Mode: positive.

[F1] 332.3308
(58.0657,36)(C3H8N+) (59.0550,1) (91.0546,93)(C7H7+) (91.8907,2) (105.0534,1) (217.8248,5)
(240.2681,38)(C16H34N+) (268.2667,1) (332.3306,100)(C23H42N+ (precursor))
[M]+ of C23H42N: Benzyl-dimethyl-tetradecylammonium, CCCCCCCCCCCCCC[N+](C)(C)Cc1ccccc1, or an isomer much like it. Likely class: Benzene and substituted derivatives. Estimated probability 0.96. Eluted at 665 s.
Structure candidates for C23H42N [M]+, most likely first: Benzyl-dimethyl-tetradecylammonium, CCCCCCCCCCCCCC[N+](C)(C)Cc1ccccc1 (0.96) | something else (0.04)

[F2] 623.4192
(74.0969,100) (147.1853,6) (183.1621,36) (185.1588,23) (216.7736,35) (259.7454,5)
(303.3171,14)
No annotation. Eluted at 659 s.

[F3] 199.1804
(69.0703,3) (72.0448,7)(C3H6NO+) (74.0969,100)(C4H12N+) (80.9479,2) (83.0858,7)(C6H11+) (100.0760,29)(C5H10NO+)
(117.1023,4) (199.1808,24)(C11H23N2O+ (precursor))
Likely formula C11H22N2O ([M+H]+, ion C11H23N2O+). Likely class: Organic carbonic acids and derivatives. Estimated probability 0.96. Eluted at 693 s.
Structure candidates for C11H22N2O [M+H]+, most likely first: 3-cyclohexyl-1,1-diethylurea, CCN(CC)C(=O)NC1CCCCC1 (0.20) | something else (0.80)

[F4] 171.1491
(55.0549,9)(C4H7+) (72.0449,81)(C3H6NO+) (83.0860,25)(C6H11+) (89.0714,100)(C3H9N2O+) (117.1014,2) (122.1179,2)
(148.9765,2) (171.1491,84)(C9H19N2O+ (precursor))
Likely formula C9H18N2O ([M+H]+, ion C9H19N2O+). Estimated probability 0.91. Eluted at 689 s.
Structure candidates for C9H18N2O [M+H]+, most likely first: 3-Cyclohexyl-1,1-dimethylurea, CN(C)C(=O)NC1CCCCC1 (0.28) | something else (0.72)

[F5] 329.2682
(55.0549,28)(C4H7+) (57.0705,36)(C4H9+) (67.0548,46)(C5H7+) (69.0704,67)(C5H9+) (71.0860,26)(C5H11+) (81.0703,78)(C6H9+)
(83.0859,65)(C6H11+) (93.0702,40)(C7H9+) (95.0858,60)(C7H11+) (97.0651,33)(C6H9O+) (97.1015,48)(C7H13+) (107.0857,48)(C8H11+)
(109.1014,32)(C8H13+) (121.1012,100)(C9H13+) (135.1167,80)(C10H15+) (149.1324,36)(C11H17+) (219.2104,59)(C16H27+) (237.2207,28)
Lipid MG 16:1 (C19H36O4, [M+H]+); chains and positions are not fixed. Estimated probability 0.98. Eluted at 678 s.

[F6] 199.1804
(51.0377,2) (62.0323,2) (69.0708,3) (72.0449,5)(C3H6NO+) (74.0970,100)(C4H12N+) (80.9483,3)
(83.0862,6)(C6H11+) (100.0762,27)(C5H10NO+) (117.1022,2) (199.1806,22)(C11H23N2O+ (precursor))
Likely formula C11H22N2O ([M+H]+, ion C11H23N2O+). Likely class: Organic carbonic acids and derivatives. Estimated probability 0.96. Eluted at 663 s.
Structure candidates for C11H22N2O [M+H]+, most likely first: 3-cyclohexyl-1,1-diethylurea, CCN(CC)C(=O)NC1CCCCC1 (0.20) | something else (0.80)

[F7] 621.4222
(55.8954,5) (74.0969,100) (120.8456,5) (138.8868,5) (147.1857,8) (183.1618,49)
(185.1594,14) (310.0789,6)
No confident match or formula. Eluted at 689 s.

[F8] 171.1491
(55.0548,8)(C4H7+) (72.0449,88)(C3H6NO+) (83.0859,27)(C6H11+) (89.0714,100)(C3H9N2O+) (89.9399,2) (100.1122,2)
(130.9659,2) (148.9768,7) (171.1491,91)(C9H19N2O+ (precursor))
Likely formula C9H18N2O ([M+H]+, ion C9H19N2O+). Estimated probability 0.91. Eluted at 660 s.
Structure candidates for C9H18N2O [M+H]+, most likely first: 3-Cyclohexyl-1,1-dimethylurea, CN(C)C(=O)NC1CCCCC1 (0.28) | something else (0.72)

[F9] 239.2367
(55.0550,15)(C4H7+) (57.0705,100)(C4H9+) (67.0548,30)(C5H7+) (69.0705,23)(C5H9+) (71.0861,72)(C5H11+) (78.9953,4)
(81.0704,38)(C6H9+) (83.0863,21)(C6H11+) (85.1016,42)(C6H13+) (89.0606,3) (95.0859,56)(C7H11+) (97.1016,8)(C7H13+)
(109.1013,18)(C8H13+) (123.1169,7)(C9H15+)
The ion is C16H31O+. Likely class: Fatty Acyls. Estimated probability 1.00. Eluted at 670 s.

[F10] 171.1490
(55.0548,11)(C4H7+) (59.9280,2) (69.0705,3) (72.0449,95)(C3H6NO+) (83.0861,25)(C6H11+) (89.0713,100)(C3H9N2O+)
(125.0495,2) (148.9765,4) (171.1490,77)(C9H19N2O+ (precursor))
Likely formula C9H18N2O ([M+H]+, ion C9H19N2O+). Estimated probability 0.91. Eluted at 684 s.
Structure candidates for C9H18N2O [M+H]+, most likely first: 3-Cyclohexyl-1,1-dimethylurea, CN(C)C(=O)NC1CCCCC1 (0.28) | something else (0.72)

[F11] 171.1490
(55.0549,11)(C4H7+) (72.0449,91)(C3H6NO+) (83.0860,25)(C6H11+) (89.0714,100)(C3H9N2O+) (92.0495,2) (94.0612,3)
(116.9721,2) (130.0684,2) (142.1465,3) (148.9767,3) (171.1491,91)(C9H19N2O+ (precursor))
Likely formula C9H18N2O ([M+H]+, ion C9H19N2O+). Estimated probability 0.90. Eluted at 677 s.
Structure candidates for C9H18N2O [M+H]+, most likely first: 3-Cyclohexyl-1,1-dimethylurea, CN(C)C(=O)NC1CCCCC1 (0.28) | something else (0.72)

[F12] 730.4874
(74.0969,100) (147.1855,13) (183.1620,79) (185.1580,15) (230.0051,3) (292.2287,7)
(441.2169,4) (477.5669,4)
Not annotated. Eluted at 680 s.

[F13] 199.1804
(69.0701,3) (72.0448,9)(C3H6NO+) (74.0969,100)(C4H12N+) (80.9479,2) (83.0859,8)(C6H11+) (85.0654,2)
(100.0760,34)(C5H10NO+) (125.0708,2) (199.1806,27)(C11H23N2O+ (precursor))
Likely formula C11H22N2O ([M+H]+, ion C11H23N2O+). Likely class: Organic carbonic acids and derivatives. Estimated probability 0.96. Eluted at 671 s.
Structure candidates for C11H22N2O [M+H]+, most likely first: 3-cyclohexyl-1,1-diethylurea, CCN(CC)C(=O)NC1CCCCC1 (0.20) | something else (0.80)

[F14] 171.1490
(55.0549,10)(C4H7+) (69.0704,3) (72.0449,90)(C3H6NO+) (76.9560,2) (83.0859,26)(C6H11+) (89.0714,100)(C3H9N2O+)
(130.9664,2) (148.9765,4) (162.0385,2) (171.1491,80)(C9H19N2O+ (precursor))
Likely formula C9H18N2O ([M+H]+, ion C9H19N2O+). Estimated probability 0.91. Eluted at 666 s.
Structure candidates for C9H18N2O [M+H]+, most likely first: 3-Cyclohexyl-1,1-dimethylurea, CN(C)C(=O)NC1CCCCC1 (0.28) | something else (0.72)

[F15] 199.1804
(55.0549,3) (69.0706,3) (72.0449,7)(C3H6NO+) (74.0970,100)(C4H12N+) (80.9488,2) (82.9451,2)
(83.0860,6)(C6H11+) (100.0759,28)(C5H10NO+) (141.0834,2) (199.1808,22)(C11H23N2O+ (precursor))
Likely formula C11H22N2O ([M+H]+, ion C11H23N2O+). Likely class: Organic carbonic acids and derivatives. Estimated probability 0.96. Eluted at 687 s.
Structure candidates for C11H22N2O [M+H]+, most likely first: 3-cyclohexyl-1,1-diethylurea, CCN(CC)C(=O)NC1CCCCC1 (0.20) | something else (0.80)

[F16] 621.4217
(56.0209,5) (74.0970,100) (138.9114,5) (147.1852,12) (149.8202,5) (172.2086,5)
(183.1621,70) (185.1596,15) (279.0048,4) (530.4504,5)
No annotation. Eluted at 684 s.

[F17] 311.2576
(55.0549,56)(C4H7+) (57.0341,45)(C3H5O+) (57.0705,33)(C4H9+) (67.0548,40)(C5H7+) (69.0704,100)(C5H9+) (71.0861,17)(C5H11+)
(79.0547,16)(C6H7+) (81.0703,67)(C6H9+) (83.0860,78)(C6H11+) (93.0702,24)(C7H9+) (95.0859,53)(C7H11+) (97.0651,14)(C6H9O+)
(97.1015,47)(C7H13+) (107.0857,21)(C8H11+) (109.1013,23)(C8H13+) (121.1013,35)(C9H13+) (135.1168,29)(C10H15+) (311.2576,56)(C19H35O3+ (precursor))
The ion is C19H35O3+. Likely class: Glycerolipids. Estimated probability 1.00. Eluted at 680 s.

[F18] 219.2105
(67.0548,34)(C5H7+) (69.0703,15)(C5H9+) (79.0547,29)(C6H7+) (81.0704,36)(C6H9+) (83.0860,8)(C6H11+) (93.0703,43)(C7H9+)
(95.0859,28)(C7H11+) (107.0858,37)(C8H11+) (109.1014,14)(C8H13+) (121.1013,100)(C9H13+) (123.1171,9)(C9H15+) (135.1167,56)(C10H15+)
(137.1326,9)(C10H17+) (149.1326,24)(C11H17+) (163.1475,13)(C12H19+) (177.1641,6)(C13H21+) (203.1432,9) (219.2104,67)(C16H27+ (precursor))
The ion is C16H27+. Estimated probability 1.00. Eluted at 678 s.

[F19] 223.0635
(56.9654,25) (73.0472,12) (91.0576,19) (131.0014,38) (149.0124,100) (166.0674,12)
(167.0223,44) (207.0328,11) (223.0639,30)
No confident match or formula. Eluted at 663 s.

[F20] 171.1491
(50.0700,2) (55.0550,12)(C4H7+) (72.0450,91)(C3H6NO+) (83.0861,28)(C6H11+) (89.0714,100)(C3H9N2O+) (148.9774,3)
(171.1491,92)(C9H19N2O+ (precursor))
Likely formula C9H18N2O ([M+H]+, ion C9H19N2O+). Estimated probability 0.91. Eluted at 671 s.
Structure candidates for C9H18N2O [M+H]+, most likely first: 3-Cyclohexyl-1,1-dimethylurea, CN(C)C(=O)NC1CCCCC1 (0.28) | something else (0.72)

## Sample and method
Species: Synechococcus elongatus
MS platform: Q Exactive HF
Study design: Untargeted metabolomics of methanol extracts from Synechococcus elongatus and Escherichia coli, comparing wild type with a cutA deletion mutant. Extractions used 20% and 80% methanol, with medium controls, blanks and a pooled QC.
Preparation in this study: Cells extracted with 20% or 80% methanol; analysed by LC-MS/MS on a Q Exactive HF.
Run details: strain: PCC 7942; genotype: cutA knockout; extract: 80% methanol
Study: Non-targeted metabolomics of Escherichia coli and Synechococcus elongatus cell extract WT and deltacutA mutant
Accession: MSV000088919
